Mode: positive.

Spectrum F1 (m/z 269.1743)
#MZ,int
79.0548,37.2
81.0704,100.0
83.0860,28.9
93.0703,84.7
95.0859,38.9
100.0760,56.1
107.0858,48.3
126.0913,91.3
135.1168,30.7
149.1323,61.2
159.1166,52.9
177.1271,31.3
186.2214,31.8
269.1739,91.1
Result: The ion is C15H25O4+. Retention time: 213 s.
Peaks:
- m/z 79.0548 C6H7+
- m/z 81.0704 C6H9+
- m/z 83.0860 C6H11+
- m/z 93.0703 C7H9+
- m/z 95.0859 C7H11+
- m/z 107.0858 C8H11+
- m/z 135.1168 C10H15+
- m/z 149.1323 C11H17+
- m/z 159.1166 C12H15+
- m/z 177.1271 C12H17O+ (loss of C3H8O3)
- m/z 269.1739 C15H25O4+ precursor

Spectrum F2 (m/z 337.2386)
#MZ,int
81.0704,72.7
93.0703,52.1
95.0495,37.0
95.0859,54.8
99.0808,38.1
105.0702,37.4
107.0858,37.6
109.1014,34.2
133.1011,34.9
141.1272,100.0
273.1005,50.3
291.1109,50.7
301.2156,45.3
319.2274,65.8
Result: The ion is best explained as C20H33O4+. Retention time: 214 s.
Peaks:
- m/z 81.0704 C6H9+
- m/z 93.0703 C7H9+
- m/z 95.0495 C6H7O+
- m/z 95.0859 C7H11+
- m/z 99.0808 C6H11O+
- m/z 105.0702 C8H9+
- m/z 107.0858 C8H11+
- m/z 109.1014 C8H13+
- m/z 141.1272 C9H17O+
- m/z 301.2156 C20H29O2+ (loss of 2 H2O)
- m/z 319.2274 C20H31O3+ (loss of H2O)

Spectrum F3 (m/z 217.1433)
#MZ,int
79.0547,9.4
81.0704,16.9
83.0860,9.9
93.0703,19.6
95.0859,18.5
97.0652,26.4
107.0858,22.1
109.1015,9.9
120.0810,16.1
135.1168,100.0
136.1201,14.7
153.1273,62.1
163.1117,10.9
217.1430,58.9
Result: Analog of Dodecanedioic acid (O=C(O)CCCCCCCCCCC(=O)O); mass difference -14.0157, -CH2. Formula C11H20O4, [M+H]+. Most simply one CH2 fewer (demethylated form or lower homolog), position undetermined. Treat the relationship as a lead only. Retention time: 214 s.
Peaks:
- m/z 79.0547 C6H7+
- m/z 81.0704 C6H9+
- m/z 83.0860 C6H11+
- m/z 93.0703 C7H9+
- m/z 95.0859 C7H11+
- m/z 97.0652 C6H9O+
- m/z 107.0858 C8H11+
- m/z 109.1015 C8H13+
- m/z 135.1168 C10H15+ (loss of CH6O4)
- m/z 153.1273 C10H17O+ (loss of CH2O2 + H2O)
- m/z 163.1117 C11H15O+ (loss of 3 H2O)
- m/z 217.1430 C11H21O4+ precursor

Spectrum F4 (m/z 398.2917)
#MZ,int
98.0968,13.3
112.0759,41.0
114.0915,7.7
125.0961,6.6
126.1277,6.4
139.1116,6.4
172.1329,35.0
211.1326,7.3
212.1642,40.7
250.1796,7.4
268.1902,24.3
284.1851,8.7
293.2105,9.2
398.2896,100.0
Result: The ion is C22H40NO5+. Retention time: 214 s.
Peaks:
- m/z 98.0968 C6H12N+
- m/z 112.0759 C6H10NO+
- m/z 114.0915 C6H12NO+
- m/z 126.1277 C8H16N+
- m/z 139.1116 C9H15O+
- m/z 172.1329 C9H18NO2+
- m/z 211.1326 C12H19O3+
- m/z 212.1642 C12H22NO2+
- m/z 250.1796 C15H24NO2+
- m/z 268.1902 C15H26NO3+
- m/z 284.1851 C15H26NO4+
- m/z 293.2105 C18H29O3+
- m/z 398.2896 C22H40NO5+ precursor

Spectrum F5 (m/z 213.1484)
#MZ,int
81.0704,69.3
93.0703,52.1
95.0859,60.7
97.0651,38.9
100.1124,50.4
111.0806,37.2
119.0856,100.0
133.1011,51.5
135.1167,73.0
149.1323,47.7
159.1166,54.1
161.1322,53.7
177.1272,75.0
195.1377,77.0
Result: The ion is C12H21O3+. Retention time: 215 s.
Peaks:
- m/z 81.0704 C6H9+
- m/z 93.0703 C7H9+
- m/z 95.0859 C7H11+
- m/z 97.0651 C6H9O+
- m/z 111.0806 C7H11O+
- m/z 119.0856 C9H11+ (loss of C3H10O3)
- m/z 135.1167 C10H15+ (loss of C2H6O3)
- m/z 149.1323 C11H17+ (loss of CH2O2 + H2O)
- m/z 159.1166 C12H15+ (loss of 3 H2O)
- m/z 177.1272 C12H17O+ (loss of 2 H2O)
- m/z 195.1377 C12H19O2+ (loss of H2O)

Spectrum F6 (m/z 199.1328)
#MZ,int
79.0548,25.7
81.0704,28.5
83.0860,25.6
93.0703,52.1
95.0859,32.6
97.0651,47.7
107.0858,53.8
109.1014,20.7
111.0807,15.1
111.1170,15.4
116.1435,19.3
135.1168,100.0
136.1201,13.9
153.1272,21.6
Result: The ion is C11H19O3+. Retention time: 216 s.
Peaks:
- m/z 79.0548 C6H7+
- m/z 81.0704 C6H9+
- m/z 83.0860 C6H11+
- m/z 93.0703 C7H9+
- m/z 95.0859 C7H11+
- m/z 97.0651 C6H9O+
- m/z 107.0858 C8H11+ (loss of C3H8O3)
- m/z 109.1014 C8H13+ (loss of C3H6O3)
- m/z 111.0807 C7H11O+ (loss of C4H8O2)
- m/z 111.1170 C8H15+ (loss of C3H4O3)
- m/z 135.1168 C10H15+ (loss of CH2O2 + H2O)
- m/z 153.1272 C10H17O+ (loss of CH2O2)

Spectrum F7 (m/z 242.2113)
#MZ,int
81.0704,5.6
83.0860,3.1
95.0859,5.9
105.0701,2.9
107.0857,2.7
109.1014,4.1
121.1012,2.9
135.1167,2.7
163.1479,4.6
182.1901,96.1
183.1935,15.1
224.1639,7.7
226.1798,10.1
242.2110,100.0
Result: C14H28NO2+; most likely C14H27NO2 as [M+H]+. No structure assigned. Retention time: 216 s.
Peaks:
- m/z 81.0704 C6H9+
- m/z 95.0859 C7H11+
- m/z 109.1014 C8H13+
- m/z 163.1479 C12H19+ (loss of C2H9NO2)
- m/z 182.1901 C12H24N+ (loss of C2H4O2)
- m/z 226.1798 C13H24NO2+ (loss of CH4)
- m/z 242.2110 C14H28NO2+ precursor

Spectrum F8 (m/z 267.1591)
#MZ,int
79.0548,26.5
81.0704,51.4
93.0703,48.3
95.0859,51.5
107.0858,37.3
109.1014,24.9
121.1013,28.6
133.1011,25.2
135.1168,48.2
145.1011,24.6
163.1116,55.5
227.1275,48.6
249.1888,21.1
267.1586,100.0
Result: The ion is C15H23O4+. Retention time: 220 s.
Peaks:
- m/z 79.0548 C6H7+
- m/z 81.0704 C6H9+
- m/z 93.0703 C7H9+
- m/z 95.0859 C7H11+
- m/z 107.0858 C8H11+
- m/z 109.1014 C8H13+
- m/z 135.1168 C10H15+
- m/z 145.1011 C11H13+
- m/z 163.1116 C11H15O+
- m/z 227.1275 C12H19O4+ (loss of C3H4)
- m/z 267.1586 C15H23O4+ precursor

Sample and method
Source given for the study: Homo sapiens
Mass spectrometer: Q Exactive
Preparation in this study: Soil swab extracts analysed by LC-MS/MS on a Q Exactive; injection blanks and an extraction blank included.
Setting: pine forest
Time: 14 days since placement
Treatment: corpse decomposition
Health: post rupture
Material: soil beneath corpse left hip
Project: Soil from Forensics Body Decomposition Project
Keywords: Corpse, Swab, Decomposition
MassIVE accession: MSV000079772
